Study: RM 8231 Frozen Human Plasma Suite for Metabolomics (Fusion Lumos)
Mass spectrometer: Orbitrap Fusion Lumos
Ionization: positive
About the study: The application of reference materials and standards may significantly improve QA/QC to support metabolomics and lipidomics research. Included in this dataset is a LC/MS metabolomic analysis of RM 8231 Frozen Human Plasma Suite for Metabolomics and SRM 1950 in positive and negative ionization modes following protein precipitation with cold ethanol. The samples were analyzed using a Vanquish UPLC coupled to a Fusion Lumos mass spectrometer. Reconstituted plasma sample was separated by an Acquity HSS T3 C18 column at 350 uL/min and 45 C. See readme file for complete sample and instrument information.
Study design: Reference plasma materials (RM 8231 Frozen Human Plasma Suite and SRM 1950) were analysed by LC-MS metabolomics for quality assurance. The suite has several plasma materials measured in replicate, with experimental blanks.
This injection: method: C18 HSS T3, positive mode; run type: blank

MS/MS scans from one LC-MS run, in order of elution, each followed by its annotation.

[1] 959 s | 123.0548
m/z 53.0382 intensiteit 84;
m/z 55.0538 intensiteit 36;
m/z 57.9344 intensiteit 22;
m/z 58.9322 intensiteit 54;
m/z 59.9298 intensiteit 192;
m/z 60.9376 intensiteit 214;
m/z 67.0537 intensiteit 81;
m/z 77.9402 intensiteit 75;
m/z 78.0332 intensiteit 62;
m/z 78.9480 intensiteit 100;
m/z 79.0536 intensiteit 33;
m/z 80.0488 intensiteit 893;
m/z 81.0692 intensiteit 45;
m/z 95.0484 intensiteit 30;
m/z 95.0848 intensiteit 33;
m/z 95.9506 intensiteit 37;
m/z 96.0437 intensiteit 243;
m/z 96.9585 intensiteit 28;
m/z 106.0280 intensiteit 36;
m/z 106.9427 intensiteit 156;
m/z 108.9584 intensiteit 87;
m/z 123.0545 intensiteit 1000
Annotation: Best structure, with high confidence: Nicotinamide, NC(=O)c1cccnc1 (C6H6N2O, [M+H]+).
Peak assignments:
  123.0545 C6H7N2O+ precursor
  96.0437 C5H6NO+ (HCN lost)
  80.0488 C5H6N+ (HNCO lost)
  78.0332 C5H4N+ (CH3NO lost)
  67.0537 C5H7+ (CN2O lost)
  55.0538 C4H7+ (C2N2O lost)
  53.0382 C4H5+ (C2H2N2O lost)
Candidates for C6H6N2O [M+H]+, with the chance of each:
  Nicotinamide, NC(=O)c1cccnc1, p=0.96
  other, p=0.04

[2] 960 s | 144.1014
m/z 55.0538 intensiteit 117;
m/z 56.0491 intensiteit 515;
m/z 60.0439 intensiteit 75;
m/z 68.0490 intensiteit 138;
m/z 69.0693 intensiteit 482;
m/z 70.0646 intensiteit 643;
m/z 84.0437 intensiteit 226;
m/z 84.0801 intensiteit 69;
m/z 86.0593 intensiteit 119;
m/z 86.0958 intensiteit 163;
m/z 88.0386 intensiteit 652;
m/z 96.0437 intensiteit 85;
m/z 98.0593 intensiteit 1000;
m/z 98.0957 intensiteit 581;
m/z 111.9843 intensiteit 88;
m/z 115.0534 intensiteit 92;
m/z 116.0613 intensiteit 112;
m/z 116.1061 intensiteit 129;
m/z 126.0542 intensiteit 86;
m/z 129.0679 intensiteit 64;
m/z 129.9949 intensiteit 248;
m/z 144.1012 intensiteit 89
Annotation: Composition C7H14NO2+; not identified further.
Peak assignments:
  144.1012 C7H14NO2+ precursor
  116.1061 C6H14NO+ (CO lost)
  98.0957 C6H12N+ (CH2O2 lost)
  98.0593 C5H8NO+ (C2H6O lost)
  96.0437 C5H6NO+ (C2H8O lost)
  88.0386 C3H6NO2+ (C4H8 lost)
  86.0958 C5H12N+ (C2H2O2 lost)
  86.0593 C4H8NO+ (C3H6O lost)
  84.0801 C5H10N+ (C2H4O2 lost)
  84.0437 C4H6NO+ (C3H8O lost)
  70.0646 C4H8N+ (C3H6O2 lost)
  69.0693 C5H9+ (C2H5NO2 lost)
  68.0490 C4H6N+ (C3H8O2 lost)
  60.0439 C2H6NO+ (C5H8O lost)
  56.0491 C3H6N+ (C4H8O2 lost)
  55.0538 C4H7+ (C3H7NO2 lost)

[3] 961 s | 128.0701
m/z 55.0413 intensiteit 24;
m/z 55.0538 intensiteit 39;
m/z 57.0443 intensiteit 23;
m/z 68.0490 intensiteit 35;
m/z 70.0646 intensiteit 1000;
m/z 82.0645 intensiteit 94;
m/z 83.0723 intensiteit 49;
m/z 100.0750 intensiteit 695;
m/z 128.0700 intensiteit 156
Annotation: Composition C6H10NO2+; not identified further.
Peak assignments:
  128.0700 C6H10NO2+ precursor
  100.0750 C5H10NO+ (CO lost)
  82.0645 C5H8N+ (CH2O2 lost)
  70.0646 C4H8N+ (C2H2O2 lost)
Candidates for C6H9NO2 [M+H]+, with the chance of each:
  5,6,7,7a-tetrahydro-3H-pyrrolo[1,2-c][1,3]oxazol-1-one, O=C1OCN2CCCC12, p=0.21
  other, p=0.79

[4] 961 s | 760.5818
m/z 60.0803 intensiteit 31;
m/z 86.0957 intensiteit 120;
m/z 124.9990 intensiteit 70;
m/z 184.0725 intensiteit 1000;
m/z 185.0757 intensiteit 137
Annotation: PC 34:1, C42H82NO8P, [M+H]+; phosphatidylcholine by its class-specific fragments.
Peak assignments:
  184.0725 C5H15NO4P+
  124.9990 C2H6O4P+
  86.0957 C5H12N+

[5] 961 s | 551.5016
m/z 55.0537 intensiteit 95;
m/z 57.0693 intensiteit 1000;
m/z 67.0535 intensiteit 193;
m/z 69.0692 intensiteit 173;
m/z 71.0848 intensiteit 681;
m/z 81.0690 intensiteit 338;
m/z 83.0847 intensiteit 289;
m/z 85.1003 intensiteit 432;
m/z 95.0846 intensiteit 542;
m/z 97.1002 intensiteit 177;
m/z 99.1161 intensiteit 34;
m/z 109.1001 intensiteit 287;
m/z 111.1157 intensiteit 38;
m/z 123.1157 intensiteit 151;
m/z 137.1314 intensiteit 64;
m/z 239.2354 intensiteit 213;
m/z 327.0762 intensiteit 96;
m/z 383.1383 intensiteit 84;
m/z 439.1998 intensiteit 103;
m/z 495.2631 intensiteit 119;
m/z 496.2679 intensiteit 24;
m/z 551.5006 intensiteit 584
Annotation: Composition C35H67O4+; not identified further.
Peak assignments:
  551.5006 C35H67O4+ precursor
  239.2354 C16H31O+
  137.1314 C10H17+
  123.1157 C9H15+
  109.1001 C8H13+
  97.1002 C7H13+
  95.0846 C7H11+
  85.1003 C6H13+
  83.0847 C6H11+
  81.0690 C6H9+
  71.0848 C5H11+
  69.0692 C5H9+
  67.0535 C5H7+
  57.0693 C4H9+
  55.0537 C4H7+

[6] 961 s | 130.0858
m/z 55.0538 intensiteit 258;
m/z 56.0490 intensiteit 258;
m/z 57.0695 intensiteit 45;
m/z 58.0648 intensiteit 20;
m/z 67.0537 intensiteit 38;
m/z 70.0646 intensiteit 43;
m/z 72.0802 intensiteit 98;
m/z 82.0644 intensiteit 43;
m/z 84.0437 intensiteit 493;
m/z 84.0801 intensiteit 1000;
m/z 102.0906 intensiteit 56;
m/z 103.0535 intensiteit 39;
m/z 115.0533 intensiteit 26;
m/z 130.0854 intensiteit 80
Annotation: Composition C6H12NO2+; not identified further.
Peak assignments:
  130.0854 C6H12NO2+ precursor
  102.0906 C5H12NO+ (CO lost)
  84.0801 C5H10N+ (CH2O2 lost)
  84.0437 C4H6NO+ (C2H6O lost)
  82.0644 C5H8N+ (CH4O2 lost)
  72.0802 C4H10N+ (C2H2O2 lost)
  70.0646 C4H8N+ (C2H4O2 lost)
  57.0695 C4H9+ (C2H3NO2 lost)
  56.0490 C3H6N+ (C3H6O2 lost)
  55.0538 C4H7+ (C2H5NO2 lost)

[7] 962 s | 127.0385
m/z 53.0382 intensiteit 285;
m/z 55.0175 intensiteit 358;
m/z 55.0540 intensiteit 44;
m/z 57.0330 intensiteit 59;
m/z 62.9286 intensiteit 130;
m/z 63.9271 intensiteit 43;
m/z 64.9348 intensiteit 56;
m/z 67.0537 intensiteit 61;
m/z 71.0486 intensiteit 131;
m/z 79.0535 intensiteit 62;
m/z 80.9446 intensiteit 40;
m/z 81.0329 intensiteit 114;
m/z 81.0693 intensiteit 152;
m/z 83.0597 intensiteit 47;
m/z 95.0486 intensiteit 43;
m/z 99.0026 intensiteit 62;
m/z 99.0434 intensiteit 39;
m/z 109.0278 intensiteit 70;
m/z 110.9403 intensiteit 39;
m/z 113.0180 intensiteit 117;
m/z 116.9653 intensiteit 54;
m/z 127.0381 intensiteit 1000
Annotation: Composition C6H7O3+; not identified further.
Peak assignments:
  127.0381 C6H7O3+ precursor
  109.0278 C6H5O2+ (H2O lost)
  99.0434 C5H7O2+ (CO lost)
  81.0329 C5H5O+ (CH2O2 lost)
  71.0486 C4H7O+ (C2O2 lost)
  57.0330 C3H5O+ (C3H2O2 lost)
  55.0540 C4H7+ (C2O3 lost)
  55.0175 C3H3O+ (C3H4O2 lost)
  53.0382 C4H5+ (C2H2O3 lost)

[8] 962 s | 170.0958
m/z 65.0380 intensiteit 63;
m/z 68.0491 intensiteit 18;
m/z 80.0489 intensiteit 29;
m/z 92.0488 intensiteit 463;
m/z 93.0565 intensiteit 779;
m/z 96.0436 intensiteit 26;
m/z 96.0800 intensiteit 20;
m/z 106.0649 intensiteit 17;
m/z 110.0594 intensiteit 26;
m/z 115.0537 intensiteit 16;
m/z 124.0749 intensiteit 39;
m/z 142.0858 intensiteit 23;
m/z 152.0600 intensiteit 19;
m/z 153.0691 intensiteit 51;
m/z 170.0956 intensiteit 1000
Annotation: Composition C12H12N+; not identified further.
Peak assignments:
  170.0956 C12H12N+ precursor
  153.0691 C12H9+ (NH3 lost)
  93.0565 C6H7N+•
  92.0488 C6H6N+ (C6H6 lost)
  65.0380 C5H5+

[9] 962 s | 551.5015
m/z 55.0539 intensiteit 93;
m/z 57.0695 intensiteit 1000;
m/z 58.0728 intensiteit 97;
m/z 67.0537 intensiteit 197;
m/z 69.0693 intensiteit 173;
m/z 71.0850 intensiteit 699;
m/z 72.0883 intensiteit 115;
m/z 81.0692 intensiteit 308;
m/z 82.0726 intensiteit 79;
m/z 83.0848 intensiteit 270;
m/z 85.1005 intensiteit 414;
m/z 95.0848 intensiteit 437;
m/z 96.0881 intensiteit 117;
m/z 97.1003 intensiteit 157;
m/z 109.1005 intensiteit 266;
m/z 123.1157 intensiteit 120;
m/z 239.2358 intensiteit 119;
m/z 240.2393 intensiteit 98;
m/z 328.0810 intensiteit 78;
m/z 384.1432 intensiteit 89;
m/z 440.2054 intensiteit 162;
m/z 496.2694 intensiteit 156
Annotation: Composition C35H67O4+; not identified further. Class: Glycerolipids.
Peak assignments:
  239.2358 C16H31O+
  123.1157 C9H15+
  109.1005 C8H13+
  97.1003 C7H13+
  95.0848 C7H11+
  85.1005 C6H13+
  83.0848 C6H11+
  81.0692 C6H9+
  71.0850 C5H11+
  69.0693 C5H9+
  67.0537 C5H7+
  57.0695 C4H9+
  55.0539 C4H7+

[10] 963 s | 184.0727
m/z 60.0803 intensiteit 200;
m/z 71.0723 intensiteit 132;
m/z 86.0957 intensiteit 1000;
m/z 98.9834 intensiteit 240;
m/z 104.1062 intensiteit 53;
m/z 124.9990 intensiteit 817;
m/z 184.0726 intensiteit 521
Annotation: Composition C5H15NO4P+; not identified further. Possibly formed in the source. May be an in-source fragment of 4.
Peak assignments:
  184.0726 C5H15NO4P+ precursor
  124.9990 C2H6O4P+ (C3H9N lost)
  104.1062 C5H14NO+ (HPO3 lost)
  98.9834 H4O4P+ (C5H11N lost)
  86.0957 C5H12N+ (H3PO4 lost)
  60.0803 C3H10N+

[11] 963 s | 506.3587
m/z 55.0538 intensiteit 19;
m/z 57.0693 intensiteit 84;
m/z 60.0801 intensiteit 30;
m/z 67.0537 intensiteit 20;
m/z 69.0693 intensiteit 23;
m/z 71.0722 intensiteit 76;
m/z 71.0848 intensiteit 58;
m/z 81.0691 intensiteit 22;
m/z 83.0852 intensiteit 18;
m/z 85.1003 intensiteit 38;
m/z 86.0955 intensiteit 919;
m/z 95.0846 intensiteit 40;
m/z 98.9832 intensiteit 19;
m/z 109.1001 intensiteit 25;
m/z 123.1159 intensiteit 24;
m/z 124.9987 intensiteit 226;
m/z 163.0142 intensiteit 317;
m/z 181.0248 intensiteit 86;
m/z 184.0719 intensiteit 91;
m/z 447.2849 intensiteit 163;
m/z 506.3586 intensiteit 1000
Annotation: Composition C26H53NO6P+; not identified further.
Peak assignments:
  506.3586 C26H53NO6P+ precursor
  447.2849 C23H44O6P+ (C3H9N lost)
  184.0719 C5H15NO4P+
  181.0248 C5H10O5P+
  163.0142 C5H8O4P+
  124.9987 C2H6O4P+
  95.0846 C7H11+
  86.0955 C5H12N+
  85.1003 C6H13+
  71.0848 C5H11+
  57.0693 C4H9+

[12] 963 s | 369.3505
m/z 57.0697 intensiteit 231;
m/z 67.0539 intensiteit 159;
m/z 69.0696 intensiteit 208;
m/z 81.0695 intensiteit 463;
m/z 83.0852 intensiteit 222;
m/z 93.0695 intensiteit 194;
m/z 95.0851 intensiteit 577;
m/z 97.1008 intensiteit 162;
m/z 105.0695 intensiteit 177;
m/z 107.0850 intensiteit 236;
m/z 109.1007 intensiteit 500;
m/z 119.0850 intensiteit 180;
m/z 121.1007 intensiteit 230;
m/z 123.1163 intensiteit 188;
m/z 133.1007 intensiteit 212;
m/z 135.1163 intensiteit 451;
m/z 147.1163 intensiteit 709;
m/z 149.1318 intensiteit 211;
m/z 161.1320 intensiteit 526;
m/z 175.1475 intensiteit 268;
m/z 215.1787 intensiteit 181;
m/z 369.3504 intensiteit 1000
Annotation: Composition C27H45+; not identified further.
Peak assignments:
  369.3504 C27H45+ precursor
  215.1787 C16H23+
  175.1475 C13H19+
  161.1320 C12H17+
  149.1318 C11H17+
  147.1163 C11H15+
  135.1163 C10H15+
  133.1007 C10H13+
  123.1163 C9H15+
  121.1007 C9H13+
  119.0850 C9H11+
  109.1007 C8H13+
  107.0850 C8H11+
  105.0695 C8H9+
  97.1008 C7H13+
  95.0851 C7H11+
  93.0695 C7H9+
  83.0852 C6H11+
  81.0695 C6H9+
  69.0696 C5H9+
  67.0539 C5H7+
  57.0697 C4H9+
Candidates, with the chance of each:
  Cholestan-3-One, CC(C)CCCC(C)C1CCC2C3CCC4CC(=O)CCC4(C)C3CCC12C as [M+H-H2O]+, p=0.18
  5-beta-cholestan-3-beta,6-beta-diol, CC(C)CCCC(C)C1CCC2C3CC(O)C4CC(O)CCC4(C)C3CCC12C as [M+H-2H2O]+, p=0.07
  5beta-cholestane-3alpha,7alpha-diol, CC(C)CCCC(C)C1CCC2C3C(O)CC4CC(O)CCC4(C)C3CCC12C as [M+H-2H2O]+, p=0.06
  5alpha-Hydroxycholesterol, CC(C)CCCC(C)C1CCC2C3CCC4(O)CC(O)CCC4(C)C3CCC12C as [M+H-2H2O]+, p=0.06
  CC(C)CCCC(C)C1CCC2C3CCC4CC(O)CC(O)C4(C)C3CCC12C as [M+H-2H2O]+, p=0.05
  other, p=0.58

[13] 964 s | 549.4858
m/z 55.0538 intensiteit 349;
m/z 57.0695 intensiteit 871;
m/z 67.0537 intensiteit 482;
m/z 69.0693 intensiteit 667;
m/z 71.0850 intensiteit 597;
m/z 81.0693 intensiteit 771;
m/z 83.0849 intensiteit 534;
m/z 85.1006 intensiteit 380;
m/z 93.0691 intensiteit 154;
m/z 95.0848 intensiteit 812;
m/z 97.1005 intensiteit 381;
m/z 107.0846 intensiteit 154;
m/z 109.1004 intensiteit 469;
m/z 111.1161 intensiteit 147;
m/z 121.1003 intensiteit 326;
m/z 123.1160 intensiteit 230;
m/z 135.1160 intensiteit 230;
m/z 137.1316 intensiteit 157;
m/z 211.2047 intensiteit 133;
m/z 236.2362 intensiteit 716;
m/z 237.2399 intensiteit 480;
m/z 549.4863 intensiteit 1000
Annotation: Ion C35H65O4+, likely [M+H-H2O]+ of C35H66O5; structure open. Class: Glycerolipids.
Peak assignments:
  549.4863 C35H65O4+ precursor
  211.2047 C14H27O+
  137.1316 C10H17+
  135.1160 C10H15+
  123.1160 C9H15+
  121.1003 C9H13+
  111.1161 C8H15+
  109.1004 C8H13+
  107.0846 C8H11+
  97.1005 C7H13+
  95.0848 C7H11+
  93.0691 C7H9+
  85.1006 C6H13+
  83.0849 C6H11+
  81.0693 C6H9+
  71.0850 C5H11+
  69.0693 C5H9+
  67.0537 C5H7+
  57.0695 C4H9+
  55.0538 C4H7+

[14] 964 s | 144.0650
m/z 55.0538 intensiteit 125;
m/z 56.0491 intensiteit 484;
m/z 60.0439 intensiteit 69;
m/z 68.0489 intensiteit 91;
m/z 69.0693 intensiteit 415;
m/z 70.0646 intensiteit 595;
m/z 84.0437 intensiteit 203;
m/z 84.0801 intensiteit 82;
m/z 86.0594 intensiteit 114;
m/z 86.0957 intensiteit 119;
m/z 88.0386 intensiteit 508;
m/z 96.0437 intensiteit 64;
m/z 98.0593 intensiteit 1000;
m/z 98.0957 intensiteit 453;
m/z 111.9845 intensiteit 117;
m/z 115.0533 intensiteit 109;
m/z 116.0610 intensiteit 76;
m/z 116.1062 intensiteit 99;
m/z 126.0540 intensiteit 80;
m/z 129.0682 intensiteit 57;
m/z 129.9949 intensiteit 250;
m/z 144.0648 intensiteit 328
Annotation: Composition C6H10NO3+; not identified further.
Peak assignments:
  144.0648 C6H10NO3+ precursor
  126.0540 C6H8NO2+ (H2O lost)
  98.0593 C5H8NO+ (CH2O2 lost)
  96.0437 C5H6NO+ (CH4O2 lost)
  88.0386 C3H6NO2+ (C3H4O lost)
  86.0594 C4H8NO+ (C2H2O2 lost)
  84.0437 C4H6NO+ (C2H4O2 lost)
  70.0646 C4H8N+ (C2H2O3 lost)
  69.0693 C5H9+ (CHNO3 lost)
  68.0489 C4H6N+ (C2H4O3 lost)
  60.0439 C2H6NO+ (C4H4O2 lost)
  56.0491 C3H6N+ (C3H4O3 lost)
  55.0538 C4H7+ (C2H3NO3 lost)

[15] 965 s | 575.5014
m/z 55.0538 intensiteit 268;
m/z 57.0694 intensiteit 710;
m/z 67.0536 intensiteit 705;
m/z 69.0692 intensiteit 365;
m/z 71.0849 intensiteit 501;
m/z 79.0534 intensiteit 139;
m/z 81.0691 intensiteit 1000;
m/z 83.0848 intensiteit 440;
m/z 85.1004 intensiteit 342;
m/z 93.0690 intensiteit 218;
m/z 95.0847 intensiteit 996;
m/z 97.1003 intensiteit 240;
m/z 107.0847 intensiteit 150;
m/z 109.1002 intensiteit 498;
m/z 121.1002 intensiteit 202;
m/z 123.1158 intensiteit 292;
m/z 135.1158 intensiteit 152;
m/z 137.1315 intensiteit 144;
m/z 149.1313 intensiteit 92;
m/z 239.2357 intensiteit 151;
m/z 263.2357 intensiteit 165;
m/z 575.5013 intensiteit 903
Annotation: Ion C37H67O4+, likely [M+H-H2O]+ of C37H68O5; structure open.
Peak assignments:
  575.5013 C37H67O4+ precursor
  263.2357 C18H31O+
  239.2357 C16H31O+
  149.1313 C11H17+
  137.1315 C10H17+
  135.1158 C10H15+
  123.1158 C9H15+
  121.1002 C9H13+
  109.1002 C8H13+
  107.0847 C8H11+
  97.1003 C7H13+
  95.0847 C7H11+
  93.0690 C7H9+
  85.1004 C6H13+
  83.0848 C6H11+
  81.0691 C6H9+
  79.0534 C6H7+
  71.0849 C5H11+
  69.0692 C5H9+
  67.0536 C5H7+
  57.0694 C4H9+
  55.0538 C4H7+

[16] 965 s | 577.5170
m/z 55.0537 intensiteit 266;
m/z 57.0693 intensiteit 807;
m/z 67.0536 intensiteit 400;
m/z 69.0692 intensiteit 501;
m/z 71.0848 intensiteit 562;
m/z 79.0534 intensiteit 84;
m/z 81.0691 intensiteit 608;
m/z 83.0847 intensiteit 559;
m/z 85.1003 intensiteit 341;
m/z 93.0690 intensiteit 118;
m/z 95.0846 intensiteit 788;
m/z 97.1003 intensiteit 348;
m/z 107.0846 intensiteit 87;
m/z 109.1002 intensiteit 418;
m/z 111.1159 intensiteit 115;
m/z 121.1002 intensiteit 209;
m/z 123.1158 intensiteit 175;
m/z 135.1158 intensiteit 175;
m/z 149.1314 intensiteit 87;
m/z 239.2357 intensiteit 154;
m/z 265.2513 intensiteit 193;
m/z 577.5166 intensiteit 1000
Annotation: Composition C37H69O4+; not identified further. Class: Glycerolipids.
Peak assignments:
  577.5166 C37H69O4+ precursor
  265.2513 C18H33O+
  239.2357 C16H31O+
  149.1314 C11H17+
  135.1158 C10H15+
  123.1158 C9H15+
  121.1002 C9H13+
  111.1159 C8H15+
  109.1002 C8H13+
  107.0846 C8H11+
  97.1003 C7H13+
  95.0846 C7H11+
  93.0690 C7H9+
  85.1003 C6H13+
  83.0847 C6H11+
  81.0691 C6H9+
  79.0534 C6H7+
  71.0848 C5H11+
  69.0692 C5H9+
  67.0536 C5H7+
  57.0693 C4H9+
  55.0537 C4H7+

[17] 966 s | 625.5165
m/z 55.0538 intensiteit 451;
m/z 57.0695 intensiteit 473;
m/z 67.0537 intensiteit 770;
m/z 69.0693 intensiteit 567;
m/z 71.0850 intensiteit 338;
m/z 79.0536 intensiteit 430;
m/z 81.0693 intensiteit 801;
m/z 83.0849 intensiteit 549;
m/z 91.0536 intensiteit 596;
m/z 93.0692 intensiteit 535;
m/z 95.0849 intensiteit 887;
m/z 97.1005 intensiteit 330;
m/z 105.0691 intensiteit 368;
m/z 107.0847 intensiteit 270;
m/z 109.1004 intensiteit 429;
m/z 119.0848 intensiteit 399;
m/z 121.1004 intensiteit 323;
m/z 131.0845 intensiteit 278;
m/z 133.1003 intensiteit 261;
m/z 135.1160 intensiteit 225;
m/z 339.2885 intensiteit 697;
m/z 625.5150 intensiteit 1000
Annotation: Ion C41H69O4+, likely [M+H-H2O]+ of C41H70O5; structure open. Class: Glycerolipids.
Peak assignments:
  625.5150 C41H69O4+ precursor
  135.1160 C10H15+
  133.1003 C10H13+
  131.0845 C10H11+
  121.1004 C9H13+
  119.0848 C9H11+
  109.1004 C8H13+
  107.0847 C8H11+
  105.0691 C8H9+
  97.1005 C7H13+
  95.0849 C7H11+
  93.0692 C7H9+
  91.0536 C7H7+
  83.0849 C6H11+
  81.0693 C6H9+
  79.0536 C6H7+
  71.0850 C5H11+
  69.0693 C5H9+
  67.0537 C5H7+
  57.0695 C4H9+
  55.0538 C4H7+

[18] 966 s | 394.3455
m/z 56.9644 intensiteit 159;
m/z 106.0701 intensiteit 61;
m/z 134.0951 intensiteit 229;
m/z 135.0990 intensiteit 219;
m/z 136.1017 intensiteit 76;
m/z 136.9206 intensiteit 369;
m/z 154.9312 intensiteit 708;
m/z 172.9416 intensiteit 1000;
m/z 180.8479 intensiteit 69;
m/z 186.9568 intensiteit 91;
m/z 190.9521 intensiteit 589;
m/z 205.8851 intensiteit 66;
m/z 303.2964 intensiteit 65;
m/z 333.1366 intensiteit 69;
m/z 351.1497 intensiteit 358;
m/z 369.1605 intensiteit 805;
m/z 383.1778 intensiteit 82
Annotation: Unknown.

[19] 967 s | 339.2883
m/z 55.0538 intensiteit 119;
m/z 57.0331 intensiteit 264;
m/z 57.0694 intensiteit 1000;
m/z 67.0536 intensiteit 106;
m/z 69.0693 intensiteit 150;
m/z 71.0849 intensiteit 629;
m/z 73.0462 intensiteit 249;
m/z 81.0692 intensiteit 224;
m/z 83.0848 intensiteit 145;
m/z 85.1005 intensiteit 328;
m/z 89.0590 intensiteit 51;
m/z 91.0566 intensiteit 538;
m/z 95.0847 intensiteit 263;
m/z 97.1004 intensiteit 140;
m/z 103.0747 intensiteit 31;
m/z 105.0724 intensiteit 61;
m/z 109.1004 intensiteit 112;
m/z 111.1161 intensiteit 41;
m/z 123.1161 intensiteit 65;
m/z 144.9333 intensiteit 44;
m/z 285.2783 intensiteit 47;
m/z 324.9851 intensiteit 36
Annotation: Composition C21H39O3+; not identified further.
Peak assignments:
  123.1161 C9H15+
  111.1161 C8H15+
  109.1004 C8H13+
  97.1004 C7H13+
  95.0847 C7H11+
  85.1005 C6H13+
  83.0848 C6H11+
  81.0692 C6H9+
  71.0849 C5H11+
  69.0693 C5H9+
  67.0536 C5H7+
  57.0694 C4H9+
  57.0331 C3H5O+
  55.0538 C4H7+

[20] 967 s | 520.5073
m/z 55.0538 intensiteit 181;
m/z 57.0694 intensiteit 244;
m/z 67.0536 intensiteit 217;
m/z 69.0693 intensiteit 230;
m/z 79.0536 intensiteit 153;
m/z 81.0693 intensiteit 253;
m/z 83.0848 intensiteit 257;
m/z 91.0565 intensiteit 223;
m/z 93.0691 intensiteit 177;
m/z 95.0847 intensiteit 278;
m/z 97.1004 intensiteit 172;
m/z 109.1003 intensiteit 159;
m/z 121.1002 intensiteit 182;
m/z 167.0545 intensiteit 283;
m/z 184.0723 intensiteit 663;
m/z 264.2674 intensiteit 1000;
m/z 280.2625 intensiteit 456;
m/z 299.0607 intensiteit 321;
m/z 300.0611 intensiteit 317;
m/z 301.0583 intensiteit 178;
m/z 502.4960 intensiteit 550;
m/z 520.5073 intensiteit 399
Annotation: Fragments are those of a ceramide. Mass fits Cer 18:1;O2/16:0, C34H67NO3, as [M+H-H2O]+.
Peak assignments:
  520.5073 C34H66NO2+ precursor
  502.4960 C34H64NO+ (H2O lost)
  280.2625 C18H34NO+
  264.2674 C18H34N+
  121.1002 C9H13+
  109.1003 C8H13+
  97.1004 C7H13+
  95.0847 C7H11+
  93.0691 C7H9+
  83.0848 C6H11+
  81.0693 C6H9+
  79.0536 C6H7+
  69.0693 C5H9+
  67.0536 C5H7+
  57.0694 C4H9+
  55.0538 C4H7+

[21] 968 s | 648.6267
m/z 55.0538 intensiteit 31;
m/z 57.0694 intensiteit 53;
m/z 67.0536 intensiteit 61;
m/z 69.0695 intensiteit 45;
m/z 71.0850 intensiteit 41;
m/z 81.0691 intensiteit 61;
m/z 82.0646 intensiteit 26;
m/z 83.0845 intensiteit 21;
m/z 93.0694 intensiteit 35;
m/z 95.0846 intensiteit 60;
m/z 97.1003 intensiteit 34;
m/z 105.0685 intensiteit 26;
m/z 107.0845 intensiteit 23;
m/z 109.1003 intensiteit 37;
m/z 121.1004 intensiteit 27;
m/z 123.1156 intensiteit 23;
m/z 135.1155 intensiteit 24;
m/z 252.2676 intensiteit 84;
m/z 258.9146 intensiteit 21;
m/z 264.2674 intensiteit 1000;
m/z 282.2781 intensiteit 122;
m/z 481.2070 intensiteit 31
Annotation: Lipid: Cer 18:1;O2/24:1 (C42H81NO3, [M+H]+).
Peak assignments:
  282.2781 C18H36NO+
  264.2674 C18H34N+
  252.2676 C17H34N+
  95.0846 C7H11+
  81.0691 C6H9+
  71.0850 C5H11+
  69.0695 C5H9+
  67.0536 C5H7+
  57.0694 C4H9+

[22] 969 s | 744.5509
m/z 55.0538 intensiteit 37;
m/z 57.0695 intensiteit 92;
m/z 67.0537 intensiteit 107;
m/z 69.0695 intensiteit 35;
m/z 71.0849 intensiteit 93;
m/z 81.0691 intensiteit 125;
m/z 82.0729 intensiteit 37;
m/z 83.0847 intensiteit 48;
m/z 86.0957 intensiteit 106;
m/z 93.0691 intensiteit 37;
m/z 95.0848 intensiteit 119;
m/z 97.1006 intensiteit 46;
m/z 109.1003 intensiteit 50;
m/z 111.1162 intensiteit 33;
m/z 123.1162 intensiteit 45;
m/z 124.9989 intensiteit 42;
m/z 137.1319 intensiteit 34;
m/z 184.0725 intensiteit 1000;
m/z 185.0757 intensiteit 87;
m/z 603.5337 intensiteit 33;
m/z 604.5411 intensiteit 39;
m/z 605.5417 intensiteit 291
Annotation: Composition C41H79NO8P+; not identified further. Class: Glycerophospholipids.
Peak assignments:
  184.0725 C5H15NO4P+
  124.9989 C2H6O4P+
  123.1162 C9H15+
  109.1003 C8H13+
  97.1006 C7H13+
  95.0848 C7H11+
  86.0957 C5H12N+
  83.0847 C6H11+
  81.0691 C6H9+
  71.0849 C5H11+
  67.0537 C5H7+
  57.0695 C4H9+

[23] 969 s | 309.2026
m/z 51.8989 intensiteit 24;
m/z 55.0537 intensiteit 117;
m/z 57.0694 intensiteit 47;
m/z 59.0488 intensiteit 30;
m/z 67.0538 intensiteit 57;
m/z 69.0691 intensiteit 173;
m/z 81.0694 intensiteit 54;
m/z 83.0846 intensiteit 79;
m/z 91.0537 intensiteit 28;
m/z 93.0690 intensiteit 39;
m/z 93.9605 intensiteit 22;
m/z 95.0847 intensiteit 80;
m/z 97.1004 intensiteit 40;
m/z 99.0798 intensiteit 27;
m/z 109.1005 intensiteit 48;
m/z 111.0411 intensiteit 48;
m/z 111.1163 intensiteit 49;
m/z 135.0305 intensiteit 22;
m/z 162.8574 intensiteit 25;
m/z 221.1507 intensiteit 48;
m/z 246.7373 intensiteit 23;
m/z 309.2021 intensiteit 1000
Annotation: Ion C16H30NaO4+, likely [M+Na]+ of C16H30O4; structure open.
Peak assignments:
  309.2021 C16H30NaO4+ precursor
  111.1163 C8H15+
  111.0411 C4H8NaO2+
  109.1005 C8H13+
  99.0798 C6H11O+
  97.1004 C7H13+
  95.0847 C7H11+
  93.0690 C7H9+
  91.0537 C7H7+
  83.0846 C6H11+
  81.0694 C6H9+
  69.0691 C5H9+
  67.0538 C5H7+
  59.0488 C3H7O+
  57.0694 C4H9+
  55.0537 C4H7+

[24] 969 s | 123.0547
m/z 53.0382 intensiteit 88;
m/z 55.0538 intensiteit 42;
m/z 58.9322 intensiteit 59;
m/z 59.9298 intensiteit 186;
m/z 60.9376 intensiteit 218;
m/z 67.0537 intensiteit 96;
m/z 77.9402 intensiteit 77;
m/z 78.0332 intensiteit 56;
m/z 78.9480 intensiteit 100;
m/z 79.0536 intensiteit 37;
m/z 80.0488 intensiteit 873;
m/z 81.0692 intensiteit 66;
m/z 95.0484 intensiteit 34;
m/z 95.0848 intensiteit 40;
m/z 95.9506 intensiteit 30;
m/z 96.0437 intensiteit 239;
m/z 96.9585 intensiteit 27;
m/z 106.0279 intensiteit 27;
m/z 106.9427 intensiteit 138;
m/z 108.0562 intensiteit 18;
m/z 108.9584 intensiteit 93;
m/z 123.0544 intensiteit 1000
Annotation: Best structure, with high confidence: Nicotinamide, NC(=O)c1cccnc1 (C6H6N2O, [M+H]+).
Peak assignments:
  123.0544 C6H7N2O+ precursor
  96.0437 C5H6NO+ (HCN lost)
  80.0488 C5H6N+ (HNCO lost)
  78.0332 C5H4N+ (CH3NO lost)
  67.0537 C5H7+ (CN2O lost)
  55.0538 C4H7+ (C2N2O lost)
  53.0382 C4H5+ (C2H2N2O lost)
Candidates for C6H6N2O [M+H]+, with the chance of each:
  Nicotinamide, NC(=O)c1cccnc1, p=0.96
  other, p=0.04

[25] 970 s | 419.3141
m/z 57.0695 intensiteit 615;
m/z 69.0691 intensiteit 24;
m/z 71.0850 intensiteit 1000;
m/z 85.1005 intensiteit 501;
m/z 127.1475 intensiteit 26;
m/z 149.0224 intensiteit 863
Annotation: Ion C26H43O4+; neutral C26H42O4, RDBE 6; structure open.
Peak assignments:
  149.0224 C8H5O3+
  85.1005 C6H13+
  71.0850 C5H11+
  57.0695 C4H9+
